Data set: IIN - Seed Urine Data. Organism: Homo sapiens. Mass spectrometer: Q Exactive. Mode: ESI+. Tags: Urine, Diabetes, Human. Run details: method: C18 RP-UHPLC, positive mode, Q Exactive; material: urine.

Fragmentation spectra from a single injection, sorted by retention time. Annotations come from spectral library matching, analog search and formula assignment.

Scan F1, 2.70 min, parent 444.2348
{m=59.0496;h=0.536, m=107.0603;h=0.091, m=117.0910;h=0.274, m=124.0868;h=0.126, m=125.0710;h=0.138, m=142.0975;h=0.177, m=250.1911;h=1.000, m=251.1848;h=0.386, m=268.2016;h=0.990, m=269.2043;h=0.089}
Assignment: Likely formula C20H33N3O8 ([M+H]+, ion C20H34N3O8+).
Assigned peaks: 59.0496 = C3H7O+; 107.0603 = C6H7N2+; 117.0910 = C6H13O2+; 124.0868 = C6H10N3+; 125.0710 = C6H9N2O+; 142.0975 = C6H12N3O+; 250.1911 = C14H24N3O+; 251.1848 = C12H27O5+; 268.2016 = C14H26N3O2+
Structure candidates for C20H33N3O8 [M+H]+, most likely first: CCCCCCCC(=O)NC(COC1OC(C(=O)O)C(O)C(O)C1O)Cc1cnc[nH]1 (in silico) (13%); other (87%)

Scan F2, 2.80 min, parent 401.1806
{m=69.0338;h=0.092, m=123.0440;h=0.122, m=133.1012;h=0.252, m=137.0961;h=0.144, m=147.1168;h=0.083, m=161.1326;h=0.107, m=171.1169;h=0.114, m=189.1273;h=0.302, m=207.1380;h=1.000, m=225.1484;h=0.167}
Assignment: Likely formula C19H28O9 ([M+H]+, ion C19H29O9+).
Assigned peaks: 69.0338 = C4H5O+; 123.0440 = C7H7O2+; 133.1012 = C10H13+; 137.0961 = C9H13O+; 147.1168 = C11H15+; 161.1326 = C12H17+; 171.1169 = C13H15+; 189.1273 = C13H17O+; 207.1380 = C13H19O2+; 225.1484 = C13H21O3+

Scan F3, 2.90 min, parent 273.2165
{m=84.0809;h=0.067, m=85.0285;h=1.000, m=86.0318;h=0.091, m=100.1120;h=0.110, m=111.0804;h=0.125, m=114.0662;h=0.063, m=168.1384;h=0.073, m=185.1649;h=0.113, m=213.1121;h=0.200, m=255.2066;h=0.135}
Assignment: Ion formula probably C14H29N2O3+.
Assigned peaks: 84.0809 = C5H10N+; 85.0285 = C4H5O2+; 100.1120 = C6H14N+; 111.0804 = C7H11O+; 168.1384 = C10H18NO+; 185.1649 = C10H21N2O+; 255.2066 = C14H27N2O2+

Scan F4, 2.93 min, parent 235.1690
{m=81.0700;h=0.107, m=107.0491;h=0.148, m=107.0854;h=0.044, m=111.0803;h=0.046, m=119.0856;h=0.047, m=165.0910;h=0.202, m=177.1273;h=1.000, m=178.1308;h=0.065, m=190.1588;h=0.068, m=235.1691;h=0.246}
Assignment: Ion formula C15H23O2+; adduct and structure open.
Assigned peaks: 81.0700 = C6H9+; 107.0491 = C7H7O+; 107.0854 = C8H11+; 111.0803 = C7H11O+; 119.0856 = C9H11+; 165.0910 = C10H13O2+; 177.1273 = C12H17O+; 235.1691 = precursor

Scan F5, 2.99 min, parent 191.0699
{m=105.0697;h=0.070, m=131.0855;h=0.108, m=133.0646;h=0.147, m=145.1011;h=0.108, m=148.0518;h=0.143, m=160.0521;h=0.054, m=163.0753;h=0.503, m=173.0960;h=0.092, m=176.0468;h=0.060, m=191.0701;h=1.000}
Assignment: Ion formula C11H11O3+; adduct and structure open.
Assigned peaks: 105.0697 = C8H9+; 133.0646 = C9H9O+; 148.0518 = C9H8O2+•; 160.0521 = C10H8O2+•; 163.0753 = C10H11O2+; 176.0468 = C10H8O3+•; 191.0701 = precursor

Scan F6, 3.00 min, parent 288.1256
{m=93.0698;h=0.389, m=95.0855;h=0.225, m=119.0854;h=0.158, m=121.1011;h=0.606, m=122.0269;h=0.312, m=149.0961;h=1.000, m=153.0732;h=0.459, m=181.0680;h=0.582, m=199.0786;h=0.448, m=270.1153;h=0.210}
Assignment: Ion formula C13H22NO4S+; adduct and structure open.
Assigned peaks: 93.0698 = C7H9+; 95.0855 = C7H11+; 119.0854 = C9H11+; 121.1011 = C9H13+; 122.0269 = C3H8NO2S+; 149.0961 = C10H13O+; 153.0732 = C9H13S+; 181.0680 = C10H13OS+; 199.0786 = C10H15O2S+; 270.1153 = C13H20NO3S+

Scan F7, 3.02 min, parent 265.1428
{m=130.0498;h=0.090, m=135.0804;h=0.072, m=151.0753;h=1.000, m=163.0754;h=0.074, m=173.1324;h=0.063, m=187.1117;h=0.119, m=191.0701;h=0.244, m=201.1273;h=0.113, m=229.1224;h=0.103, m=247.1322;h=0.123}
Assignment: Ion formula C15H21O4+; adduct and structure open.
Assigned peaks: 135.0804 = C9H11O+; 151.0753 = C9H11O2+; 163.0754 = C10H11O2+; 173.1324 = C13H17+; 187.1117 = C13H15O+; 191.0701 = C11H11O3+; 201.1273 = C14H17O+; 229.1224 = C15H17O2+; 247.1322 = C15H19O3+

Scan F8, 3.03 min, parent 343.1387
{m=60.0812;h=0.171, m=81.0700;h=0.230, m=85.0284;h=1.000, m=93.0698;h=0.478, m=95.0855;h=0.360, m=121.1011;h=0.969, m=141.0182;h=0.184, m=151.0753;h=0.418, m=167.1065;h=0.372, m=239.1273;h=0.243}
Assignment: Ion formula C16H23O8+; adduct and structure open.
Assigned peaks: 81.0700 = C6H9+; 85.0284 = C4H5O2+; 93.0698 = C7H9+; 95.0855 = C7H11+; 121.1011 = C9H13+; 141.0182 = C6H5O4+; 151.0753 = C9H11O2+; 167.1065 = C10H15O2+; 239.1273 = C13H19O4+

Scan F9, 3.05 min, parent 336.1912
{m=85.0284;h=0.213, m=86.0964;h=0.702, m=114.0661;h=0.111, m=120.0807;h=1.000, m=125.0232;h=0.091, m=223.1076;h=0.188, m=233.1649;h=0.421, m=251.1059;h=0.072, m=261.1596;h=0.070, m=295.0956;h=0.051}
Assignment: Likely formula C17H25N3O4 ([M+H]+, ion C17H26N3O4+). Class: Polypeptides.
Assigned peaks: 85.0284 = C4H5O2+; 86.0964 = C5H12N+; 114.0661 = C4H8N3O+; 120.0807 = C8H10N+; 125.0232 = C6H5O3+; 223.1076 = C11H15N2O3+; 233.1649 = C14H21N2O+; 261.1596 = C15H21N2O2+
Structure candidates for C17H25N3O4 [M+H]+, most likely first: Ile-Phe-Gly, CCC(C)C(N)C(=O)NC(Cc1ccccc1)C(=O)NCC(=O)O (48%); other (52%)

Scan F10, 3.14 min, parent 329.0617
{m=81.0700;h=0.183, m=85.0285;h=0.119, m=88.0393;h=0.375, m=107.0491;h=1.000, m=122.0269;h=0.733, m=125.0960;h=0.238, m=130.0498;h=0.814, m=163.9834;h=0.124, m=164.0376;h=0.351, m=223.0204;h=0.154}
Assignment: Likely formula C13H16N2O4S2 ([M+H]+, ion C13H17N2O4S2+). Class: Carboxylic acids and derivatives.
Assigned peaks: 81.0700 = C6H9+; 85.0285 = C4H5O2+; 88.0393 = C3H6NO2+; 107.0491 = C7H7O+; 122.0269 = C3H8NO2S+; 125.0960 = C8H13O+; 130.0498 = C5H8NO3+; 163.9834 = C4H6NO2S2+; 164.0376 = C5H10NO3S+; 223.0204 = C6H11N2O3S2+

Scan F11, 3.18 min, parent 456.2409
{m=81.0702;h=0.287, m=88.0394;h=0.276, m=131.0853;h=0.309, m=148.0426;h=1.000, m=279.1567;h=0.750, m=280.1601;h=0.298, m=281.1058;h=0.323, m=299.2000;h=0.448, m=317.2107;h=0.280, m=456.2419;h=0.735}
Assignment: Ion formula C23H38NO6S+; adduct and structure open.
Assigned peaks: 81.0702 = C6H9+; 88.0394 = C3H6NO2+; 131.0853 = C10H11+; 148.0426 = C5H10NO2S+; 281.1058 = C11H21O6S+; 299.2000 = C20H27O2+; 317.2107 = C20H29O3+; 456.2419 = precursor

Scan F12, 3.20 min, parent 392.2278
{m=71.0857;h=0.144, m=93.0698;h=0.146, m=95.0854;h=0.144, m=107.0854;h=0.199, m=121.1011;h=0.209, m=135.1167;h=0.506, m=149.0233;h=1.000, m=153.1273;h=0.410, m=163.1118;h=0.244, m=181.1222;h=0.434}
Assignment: Likely formula C18H30O8 ([M+NH4]+, ion C18H34NO8+).
Assigned peaks: 71.0857 = C5H11+; 93.0698 = C7H9+; 95.0854 = C7H11+; 107.0854 = C8H11+; 121.1011 = C9H13+; 135.1167 = C10H15+; 149.0233 = C8H5O3+; 153.1273 = C10H17O+; 163.1118 = C11H15O+; 181.1222 = C11H17O2+

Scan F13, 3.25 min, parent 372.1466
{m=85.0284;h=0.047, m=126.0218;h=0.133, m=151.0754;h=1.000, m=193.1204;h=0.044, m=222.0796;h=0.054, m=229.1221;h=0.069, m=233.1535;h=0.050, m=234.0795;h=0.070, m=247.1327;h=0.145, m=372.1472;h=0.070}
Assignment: Likely formula C17H25NO6S ([M+H]+, ion C17H26NO6S+). Class: Benzopyrans.
Assigned peaks: 85.0284 = C4H5O2+; 126.0218 = C2H8NO3S+; 151.0754 = C9H11O2+; 222.0796 = C8H16NO4S+; 229.1221 = C15H17O2+; 233.1535 = C15H21O2+; 234.0795 = C9H16NO4S+; 247.1327 = C15H19O3+; 372.1472 = precursor
Structure candidates for C17H25NO6S [M+H]+, most likely first: Cc1c(O)cc2c(c1C)OC(C)(CCC(=O)NCCS(=O)(=O)O)CC2 (in silico) (20%); other (80%)

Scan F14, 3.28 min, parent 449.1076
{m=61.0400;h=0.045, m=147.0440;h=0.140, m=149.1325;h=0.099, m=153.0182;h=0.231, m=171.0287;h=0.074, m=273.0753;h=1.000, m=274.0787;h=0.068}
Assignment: Ion formula C21H21O11+; adduct and structure open. Class: Flavonoids.
Assigned peaks: 147.0440 = C9H7O2+; 153.0182 = C7H5O4+; 171.0287 = C7H7O5+; 273.0753 = C15H13O5+

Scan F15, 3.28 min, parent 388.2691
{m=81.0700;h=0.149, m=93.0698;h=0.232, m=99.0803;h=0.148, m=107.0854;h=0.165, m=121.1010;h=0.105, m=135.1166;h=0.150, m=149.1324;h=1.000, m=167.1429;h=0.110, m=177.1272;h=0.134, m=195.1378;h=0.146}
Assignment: Ion formula C20H38NO6+; adduct and structure open.
Assigned peaks: 81.0700 = C6H9+; 93.0698 = C7H9+; 99.0803 = C6H11O+; 107.0854 = C8H11+; 121.1010 = C9H13+; 135.1166 = C10H15+; 149.1324 = C11H17+; 167.1429 = C11H19O+; 177.1272 = C12H17O+; 195.1378 = C12H19O2+

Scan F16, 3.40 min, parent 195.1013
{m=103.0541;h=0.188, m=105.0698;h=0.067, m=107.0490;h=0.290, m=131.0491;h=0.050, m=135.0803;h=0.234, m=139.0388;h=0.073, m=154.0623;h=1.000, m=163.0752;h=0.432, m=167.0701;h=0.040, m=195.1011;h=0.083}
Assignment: C11H14O3, seen as [M+H]+. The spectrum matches 4-Allyl-2,6-dimethoxyphenol, C=CCc1cc(OC)c(O)c(OC)c1 (MSI level 2).
Assigned peaks: 103.0541 = C8H7+; 105.0698 = C8H9+; 107.0490 = C7H7O+ hydroxybenzyl; 131.0491 = C9H7O+; 135.0803 = C9H11O+; 139.0388 = C7H7O3+; 154.0623 = C8H10O3+•; 163.0752 = C10H11O2+; 167.0701 = C9H11O3+; 195.1011 = precursor

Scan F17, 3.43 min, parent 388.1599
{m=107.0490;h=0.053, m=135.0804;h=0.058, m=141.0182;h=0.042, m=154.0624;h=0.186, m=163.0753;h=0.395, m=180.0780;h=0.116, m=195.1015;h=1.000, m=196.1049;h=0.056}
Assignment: Likely formula C17H22O9 ([M+NH4]+, ion C17H26NO9+). Class: Organooxygen compounds.
Assigned peaks: 107.0490 = C7H7O+; 135.0804 = C9H11O+; 141.0182 = C6H5O4+; 154.0624 = C8H10O3+•; 163.0753 = C10H11O2+; 180.0780 = C10H12O3+•; 195.1015 = C11H15O3+
Structure candidates for C17H22O9 [M+NH4]+, most likely first: C=CCc1cc(OC)c(OC2OC(C(=O)O)C(O)C(O)C2O)c(OC)c1 (in silico) (16%); C=CCc1cc(OC)c(OC)c(OC2OC(C(=O)O)C(O)C(O)C2O)c1 (in silico) (4%); other (80%)

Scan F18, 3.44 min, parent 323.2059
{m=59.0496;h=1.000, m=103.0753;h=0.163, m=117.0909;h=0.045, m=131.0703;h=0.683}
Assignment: Likely formula C15H30O7 ([M+H]+, ion C15H31O7+). Class: Organooxygen compounds.
Assigned peaks: 59.0496 = C3H7O+; 103.0753 = C5H11O2+; 117.0909 = C6H13O2+; 131.0703 = C6H11O3+
Structure candidates for C15H30O7 [M+H]+, most likely first: CC(O)COC(C)COC(C)COC(C)COC(C)C(=O)O (in silico) (16%); CC(O)COC(C)COC(C)COC(C)COCCC(=O)O (3%); other (81%)

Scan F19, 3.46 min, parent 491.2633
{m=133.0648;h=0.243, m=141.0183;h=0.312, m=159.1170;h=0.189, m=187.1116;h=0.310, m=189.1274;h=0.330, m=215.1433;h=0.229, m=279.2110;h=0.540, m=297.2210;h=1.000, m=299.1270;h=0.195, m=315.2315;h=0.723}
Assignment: Ion formula C27H39O8+; adduct and structure open.
Assigned peaks: 133.0648 = C9H9O+; 141.0183 = C6H5O4+; 159.1170 = C12H15+; 187.1116 = C13H15O+; 189.1274 = C13H17O+; 215.1433 = C15H19O+; 279.2110 = C21H27+; 297.2210 = C21H29O+; 299.1270 = C18H19O4+; 315.2315 = C21H31O2+

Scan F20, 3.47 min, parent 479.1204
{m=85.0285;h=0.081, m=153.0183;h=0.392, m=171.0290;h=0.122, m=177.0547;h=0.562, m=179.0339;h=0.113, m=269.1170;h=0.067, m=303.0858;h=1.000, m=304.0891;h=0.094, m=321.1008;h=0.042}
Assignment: Ion formula C22H23O12+; adduct and structure open. Class: Flavonoids.
Assigned peaks: 85.0285 = C4H5O2+; 153.0183 = C7H5O4+; 171.0290 = C7H7O5+; 177.0547 = C10H9O3+; 179.0339 = C9H7O4+; 269.1170 = C17H17O3+; 303.0858 = C16H15O6+

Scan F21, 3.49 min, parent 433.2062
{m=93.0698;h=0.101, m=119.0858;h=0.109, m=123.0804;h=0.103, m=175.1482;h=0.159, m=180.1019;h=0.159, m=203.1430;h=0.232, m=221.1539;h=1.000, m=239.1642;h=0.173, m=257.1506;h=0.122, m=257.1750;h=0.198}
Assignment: Likely formula C20H32O10 ([M+H]+, ion C20H33O10+).
Assigned peaks: 93.0698 = C7H9+; 119.0858 = C9H11+; 123.0804 = C8H11O+; 175.1482 = C13H19+; 203.1430 = C14H19O+; 221.1539 = C14H21O2+; 239.1642 = C14H23O3+; 257.1750 = C14H25O4+

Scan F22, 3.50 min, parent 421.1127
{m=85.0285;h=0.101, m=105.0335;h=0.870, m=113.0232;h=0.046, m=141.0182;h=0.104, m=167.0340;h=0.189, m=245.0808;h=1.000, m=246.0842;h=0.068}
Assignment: Likely formula C20H20O10 ([M+H]+, ion C20H21O10+). Class: Organooxygen compounds.
Assigned peaks: 85.0285 = C4H5O2+; 105.0335 = C7H5O+; 113.0232 = C5H5O3+; 141.0182 = C6H5O4+; 167.0340 = C8H7O4+; 245.0808 = C14H13O4+

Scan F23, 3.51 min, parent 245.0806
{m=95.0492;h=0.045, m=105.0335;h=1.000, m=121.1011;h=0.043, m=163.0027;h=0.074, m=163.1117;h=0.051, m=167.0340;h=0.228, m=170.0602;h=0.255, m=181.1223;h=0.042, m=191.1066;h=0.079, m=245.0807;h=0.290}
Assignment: Ion formula C14H13O4+; adduct and structure open.
Assigned peaks: 95.0492 = C6H7O+; 105.0335 = C7H5O+; 167.0340 = C8H7O4+; 245.0807 = precursor

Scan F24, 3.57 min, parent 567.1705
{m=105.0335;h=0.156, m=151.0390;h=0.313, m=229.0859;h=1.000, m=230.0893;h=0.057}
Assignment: Ion formula C26H31O14+; adduct and structure open.
Assigned peaks: 105.0335 = C7H5O+; 151.0390 = C8H7O3+; 229.0859 = C14H13O3+

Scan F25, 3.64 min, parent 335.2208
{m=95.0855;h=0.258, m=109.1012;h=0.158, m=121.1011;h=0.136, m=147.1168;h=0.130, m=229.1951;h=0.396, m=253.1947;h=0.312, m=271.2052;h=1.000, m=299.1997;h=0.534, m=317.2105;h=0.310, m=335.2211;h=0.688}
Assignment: Ion formula C20H31O4+; adduct and structure open.
Assigned peaks: 95.0855 = C7H11+; 109.1012 = C8H13+; 121.1011 = C9H13+; 147.1168 = C11H15+; 229.1951 = C17H25+; 253.1947 = C19H25+; 271.2052 = C19H27O+; 299.1997 = C20H27O2+; 317.2105 = C20H29O3+; 335.2211 = precursor

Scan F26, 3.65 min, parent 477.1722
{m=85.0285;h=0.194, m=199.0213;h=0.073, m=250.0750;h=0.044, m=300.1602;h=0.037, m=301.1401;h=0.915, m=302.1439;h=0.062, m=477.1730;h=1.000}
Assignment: Likely formula C22H30O10 ([M+Na]+, ion C22H30NaO10+).
Assigned peaks: 85.0285 = C4H5O2+; 199.0213 = C6H8NaO6+; 301.1401 = C16H22NaO4+; 477.1730 = precursor

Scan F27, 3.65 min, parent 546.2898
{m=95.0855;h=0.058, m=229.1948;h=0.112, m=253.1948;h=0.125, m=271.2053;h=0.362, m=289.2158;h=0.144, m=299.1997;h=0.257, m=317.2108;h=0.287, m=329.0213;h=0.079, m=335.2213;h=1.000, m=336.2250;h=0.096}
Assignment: Likely formula C26H40O11 ([M+NH4]+, ion C26H44NO11+).
Assigned peaks: 95.0855 = C7H11+; 229.1948 = C17H25+; 253.1948 = C19H25+; 271.2053 = C19H27O+; 289.2158 = C19H29O2+; 299.1997 = C20H27O2+; 317.2108 = C20H29O3+; 335.2213 = C20H31O4+

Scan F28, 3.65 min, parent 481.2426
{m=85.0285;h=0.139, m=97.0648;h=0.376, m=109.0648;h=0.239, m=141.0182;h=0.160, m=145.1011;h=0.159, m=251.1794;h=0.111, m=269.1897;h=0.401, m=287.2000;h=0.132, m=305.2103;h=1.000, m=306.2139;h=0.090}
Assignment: Likely formula C25H36O9 ([M+H]+, ion C25H37O9+). Class: Steroids and steroid derivatives.
Assigned peaks: 85.0285 = C4H5O2+; 97.0648 = C6H9O+; 109.0648 = C7H9O+; 141.0182 = C6H5O4+; 145.1011 = C11H13+; 251.1794 = C19H23+; 269.1897 = C19H25O+; 287.2000 = C19H27O2+; 305.2103 = C19H29O3+

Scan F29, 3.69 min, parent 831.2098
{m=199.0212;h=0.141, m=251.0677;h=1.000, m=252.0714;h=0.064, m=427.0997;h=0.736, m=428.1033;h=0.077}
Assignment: Ion formula C40H40NaO18+; adduct and structure open.
Assigned peaks: 199.0212 = C6H8NaO6+; 251.0677 = C14H12NaO3+; 427.0997 = C20H20NaO9+

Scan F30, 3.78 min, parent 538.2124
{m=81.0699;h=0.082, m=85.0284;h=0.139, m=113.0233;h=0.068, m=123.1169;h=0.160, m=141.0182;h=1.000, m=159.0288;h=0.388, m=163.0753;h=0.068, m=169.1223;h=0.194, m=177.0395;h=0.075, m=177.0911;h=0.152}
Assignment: Likely formula C22H32O14 ([M+NH4]+, ion C22H36NO14+).
Assigned peaks: 81.0699 = C6H9+; 85.0284 = C4H5O2+; 113.0233 = C5H5O3+; 123.1169 = C9H15+; 141.0182 = C6H5O4+; 159.0288 = C6H7O5+; 163.0753 = C10H11O2+; 169.1223 = C10H17O2+; 177.0395 = C6H9O6+; 177.0911 = C11H13O2+
